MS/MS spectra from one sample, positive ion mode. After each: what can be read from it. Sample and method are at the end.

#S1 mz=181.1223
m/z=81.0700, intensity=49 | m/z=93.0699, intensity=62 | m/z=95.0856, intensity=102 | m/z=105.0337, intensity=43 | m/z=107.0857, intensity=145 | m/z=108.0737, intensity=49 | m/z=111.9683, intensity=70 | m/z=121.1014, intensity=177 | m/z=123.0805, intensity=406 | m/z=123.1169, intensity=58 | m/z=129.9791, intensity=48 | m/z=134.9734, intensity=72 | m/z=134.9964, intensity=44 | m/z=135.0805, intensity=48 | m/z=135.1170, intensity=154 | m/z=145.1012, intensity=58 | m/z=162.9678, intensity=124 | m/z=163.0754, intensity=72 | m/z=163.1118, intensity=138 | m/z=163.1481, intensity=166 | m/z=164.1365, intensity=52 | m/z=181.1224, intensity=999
Peaks explained: 163.1118 C11H15O+, 135.1170 C10H15+, 123.0805 C8H11O+, 121.1014 C9H13+, 107.0857 C8H11+, 95.0856 C7H11+. Ion formula C11H17O2+; adduct and structure open. (p = 1.00). Retention 35.2 min.
Candidates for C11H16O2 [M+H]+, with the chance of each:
- Dihydroactinidiolide, CC1(C)CCCC2(C)OC(=O)C=C12 0.11
- CC1=C(C)C2(C)CC(=O)OC2(C)C1 0.04
- other 0.85

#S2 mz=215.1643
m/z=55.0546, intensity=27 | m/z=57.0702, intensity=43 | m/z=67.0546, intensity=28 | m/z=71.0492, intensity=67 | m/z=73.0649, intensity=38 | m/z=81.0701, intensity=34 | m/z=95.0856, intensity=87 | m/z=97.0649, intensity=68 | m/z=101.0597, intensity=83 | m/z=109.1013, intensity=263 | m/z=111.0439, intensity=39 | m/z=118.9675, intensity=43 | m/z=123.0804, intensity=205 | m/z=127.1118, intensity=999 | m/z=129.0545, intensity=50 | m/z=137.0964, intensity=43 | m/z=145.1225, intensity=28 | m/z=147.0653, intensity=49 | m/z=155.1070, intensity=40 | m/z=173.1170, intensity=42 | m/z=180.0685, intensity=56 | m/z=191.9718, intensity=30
Fragment formulas: 127.1118 C8H15O+, 109.1013 C8H13+. C12H23O3+; most likely C12H22O3 as [M+H]+. No structure assigned. (p = 0.92). Retention 35.1 min.

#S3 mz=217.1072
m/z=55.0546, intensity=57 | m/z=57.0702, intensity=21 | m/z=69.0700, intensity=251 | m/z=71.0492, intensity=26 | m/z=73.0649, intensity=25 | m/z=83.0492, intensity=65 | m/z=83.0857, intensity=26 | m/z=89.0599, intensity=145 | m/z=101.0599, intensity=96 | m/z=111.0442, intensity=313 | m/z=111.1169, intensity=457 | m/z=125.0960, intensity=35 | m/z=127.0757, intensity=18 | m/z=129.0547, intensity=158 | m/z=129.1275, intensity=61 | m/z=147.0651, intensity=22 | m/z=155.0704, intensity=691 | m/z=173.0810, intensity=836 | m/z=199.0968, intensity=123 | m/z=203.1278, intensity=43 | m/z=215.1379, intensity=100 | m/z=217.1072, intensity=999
Assigned ions: 173.0810 C8H13O4+, 155.0704 C8H11O3+, 111.1169 C8H15+. Best ion formula, uncertain: C10H17O5+. (p = 0.82). Retention 35.1 min.

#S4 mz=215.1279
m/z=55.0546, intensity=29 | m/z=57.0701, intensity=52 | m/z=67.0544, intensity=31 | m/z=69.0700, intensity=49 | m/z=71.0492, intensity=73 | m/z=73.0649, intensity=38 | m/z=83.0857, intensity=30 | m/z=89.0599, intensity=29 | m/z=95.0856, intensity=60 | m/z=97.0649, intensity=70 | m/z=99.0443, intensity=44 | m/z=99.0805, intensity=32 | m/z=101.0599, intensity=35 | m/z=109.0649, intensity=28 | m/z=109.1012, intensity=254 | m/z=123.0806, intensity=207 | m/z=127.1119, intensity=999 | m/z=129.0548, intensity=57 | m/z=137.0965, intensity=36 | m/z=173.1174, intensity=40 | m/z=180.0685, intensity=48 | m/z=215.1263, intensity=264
Fragment formulas: 127.1119 C8H15O+, 109.1012 C8H13+. C11H19O4+; most likely C11H18O4 as [M+H]+. No structure assigned. (p = 0.95). Retention 35.1 min.

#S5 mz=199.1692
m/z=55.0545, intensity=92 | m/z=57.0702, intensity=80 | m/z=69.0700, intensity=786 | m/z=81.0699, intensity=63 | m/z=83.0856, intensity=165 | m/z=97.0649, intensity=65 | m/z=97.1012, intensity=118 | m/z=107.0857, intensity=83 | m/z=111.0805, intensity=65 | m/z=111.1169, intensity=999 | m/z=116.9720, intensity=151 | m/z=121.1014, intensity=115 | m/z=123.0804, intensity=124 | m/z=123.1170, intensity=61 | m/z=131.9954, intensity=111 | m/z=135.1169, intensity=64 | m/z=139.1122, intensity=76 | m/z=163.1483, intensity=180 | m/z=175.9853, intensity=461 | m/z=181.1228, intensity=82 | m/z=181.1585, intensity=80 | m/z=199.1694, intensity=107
C12H23O2+; most likely C12H22O2 as [M+H]+. No structure assigned. (p = 0.90). Retention 35.2 min.

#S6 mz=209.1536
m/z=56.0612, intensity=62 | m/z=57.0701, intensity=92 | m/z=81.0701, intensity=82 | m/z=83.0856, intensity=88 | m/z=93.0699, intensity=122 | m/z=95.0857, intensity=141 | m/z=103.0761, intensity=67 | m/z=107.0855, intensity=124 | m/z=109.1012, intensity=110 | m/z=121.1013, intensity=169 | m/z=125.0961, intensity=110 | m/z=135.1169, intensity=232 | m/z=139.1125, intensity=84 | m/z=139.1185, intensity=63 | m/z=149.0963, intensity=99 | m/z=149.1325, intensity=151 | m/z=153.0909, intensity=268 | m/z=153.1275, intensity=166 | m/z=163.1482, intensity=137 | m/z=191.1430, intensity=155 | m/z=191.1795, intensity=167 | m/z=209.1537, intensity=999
Main product ions: 153.1275 C10H17O+, 153.0909 C9H13O2+, 135.1169 C10H15+, 121.1013 C9H13+. Ion formula C13H21O2+; adduct and structure open. (p = 1.00). Retention 35.2 min.

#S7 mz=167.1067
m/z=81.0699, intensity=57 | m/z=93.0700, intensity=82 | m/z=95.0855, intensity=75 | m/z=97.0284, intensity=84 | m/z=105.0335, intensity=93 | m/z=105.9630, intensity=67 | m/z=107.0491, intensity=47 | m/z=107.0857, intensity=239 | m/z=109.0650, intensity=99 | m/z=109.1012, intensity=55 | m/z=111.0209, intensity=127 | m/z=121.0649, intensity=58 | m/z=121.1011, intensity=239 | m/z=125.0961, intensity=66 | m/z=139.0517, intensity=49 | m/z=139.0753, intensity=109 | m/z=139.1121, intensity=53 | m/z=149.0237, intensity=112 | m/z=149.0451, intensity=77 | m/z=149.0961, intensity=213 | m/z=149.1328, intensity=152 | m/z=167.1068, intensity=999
Peaks explained: 149.0961 C10H13O+, 139.0753 C8H11O2+, 121.1011 C9H13+, 109.0650 C7H9O+, 107.0857 C8H11+, 105.0335 C7H5O+. Ion formula C10H15O2+; adduct and structure open. (p = 1.00). Retention 35.0 min.

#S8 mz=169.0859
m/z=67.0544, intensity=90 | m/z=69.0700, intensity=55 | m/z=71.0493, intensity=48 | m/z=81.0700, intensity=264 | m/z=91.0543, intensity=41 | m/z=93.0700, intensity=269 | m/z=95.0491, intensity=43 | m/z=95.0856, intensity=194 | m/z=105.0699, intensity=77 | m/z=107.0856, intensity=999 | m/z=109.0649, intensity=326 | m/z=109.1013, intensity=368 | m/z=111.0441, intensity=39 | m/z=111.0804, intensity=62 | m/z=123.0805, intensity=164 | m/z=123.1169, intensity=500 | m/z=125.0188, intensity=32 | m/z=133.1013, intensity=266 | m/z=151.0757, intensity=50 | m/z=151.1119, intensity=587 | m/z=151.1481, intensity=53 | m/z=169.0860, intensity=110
Fragment formulas: 109.0649 C7H9O+, 107.0856 C8H11+, 93.0700 C7H9+. C9H13O3+; most likely C9H12O3 as [M+H]+. No structure assigned. (p = 0.92). Retention 35.1 min.

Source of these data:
Source given for the study: environmental samples
Method: laboratory 24
Material: algae extract 45% in marine DOM
Extract: PPL solid-phase extraction
Dataset: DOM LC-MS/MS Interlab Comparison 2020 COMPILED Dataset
